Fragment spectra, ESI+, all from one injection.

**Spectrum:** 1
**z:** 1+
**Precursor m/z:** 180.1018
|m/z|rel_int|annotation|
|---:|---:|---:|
|180.1017|100|precursor|
|156.9691|4||
|143.8883|3||
|138.0910|11|C8H12NO+|
|135.0422|3||
|134.0961|3|C9H12N+|
|121.0887|12|C8H11N+•|
|120.0807|17|C8H10N+|
|97.9915|3||
|56.9651|3||
|50.9019|2||
//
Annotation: Ion formula C10H14NO2+; adduct and structure open. (p = 1.00). It comes off at 3.1 min.

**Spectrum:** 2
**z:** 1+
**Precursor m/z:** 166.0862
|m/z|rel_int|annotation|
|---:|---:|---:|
|166.0863|100|precursor|
|148.0754|7|C9H10NO+|
|142.9672|5||
|138.0908|1|C8H12NO+|
|137.0789|4||
|124.0871|1||
|124.0762|1|C7H10NO+|
|120.0808|16|C8H10N+|
|107.0857|1||
|107.0729|4|C7H9N+•|
|106.0652|30|C7H8N+|
|102.9701|2||
|94.9601|1||
|93.0698|2|C7H9+|
|91.9136|1||
|84.9597|13||
//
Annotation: Likely formula C9H11NO2 ([M+H]+, ion C9H12NO2+). (p = 0.92). It comes off at 3.1 min.
Ranked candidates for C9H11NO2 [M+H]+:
- 3-(4-Aminophenyl)propionic acid, Nc1ccc(CCC(=O)O)cc1, p=0.42
- 3-(3-aminophenyl)propanoic acid, Nc1cccc(CCC(=O)O)c1, p=0.03
- something else, p=0.55

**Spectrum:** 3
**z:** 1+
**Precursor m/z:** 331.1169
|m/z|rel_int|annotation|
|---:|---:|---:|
|313.1066|14|C18H17O5+|
|295.0955|9|C18H15O4+|
|225.0914|3||
|165.0546|11|C9H9O3+|
|161.0600|5|C10H9O2+|
|150.0632|3||
|149.0597|100|C9H9O2+|
|123.0441|16|C7H7O2+|
|121.0651|3||
//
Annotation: Likely formula C18H18O6 ([M+H]+, ion C18H19O6+). Class: Furanoid lignans. (p = 0.99). It comes off at 3.0 min.
Ranked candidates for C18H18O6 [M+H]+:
- 3,4-bis[(3,4-dihydroxyphenyl)methyl]oxolan-2-one, O=C1OCC(Cc2ccc(O)c(O)c2)C1Cc1ccc(O)c(O)c1, p=0.13
- O=C1OCC(Cc2cc(O)cc(O)c2)C1Cc1cc(O)cc(O)c1 (in silico), p=0.06
- something else, p=0.81

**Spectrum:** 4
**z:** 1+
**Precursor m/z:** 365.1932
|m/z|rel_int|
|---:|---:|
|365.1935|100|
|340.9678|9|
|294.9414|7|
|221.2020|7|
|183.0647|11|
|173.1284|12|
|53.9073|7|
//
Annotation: Not annotated. It comes off at 3.0 min.

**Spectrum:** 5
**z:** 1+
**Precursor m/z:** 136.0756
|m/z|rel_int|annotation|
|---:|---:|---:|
|136.0756|100|precursor|
|107.0855|12||
|95.0494|4|C6H7O+|
|93.0700|19|C7H9+|
|91.9125|3||
|91.0543|22|C7H7+|
|81.0700|4|C6H9+|
|79.0544|4|C6H7+|
|67.0548|3|C5H7+|
//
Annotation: Ion formula C8H10NO+; adduct and structure open. (p = 1.00). It comes off at 3.2 min.

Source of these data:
Organism: Mus musculus
Mass spectrometer: Q Exactive
Preparation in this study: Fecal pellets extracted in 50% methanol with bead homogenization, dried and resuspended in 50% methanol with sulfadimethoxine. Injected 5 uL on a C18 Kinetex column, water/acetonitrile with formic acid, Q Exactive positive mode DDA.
Setting: chronic disruption of rhythms
Treatment: vehicle (borate-buffered saline)
Social defeat: SHC
Material: feces
Latitude and longitude as deposited: 40.10 N, 107.25 W
Method: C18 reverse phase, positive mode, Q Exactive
Strain: C57BL/6N
Time: day 48
Title: ONR Primary - Stool
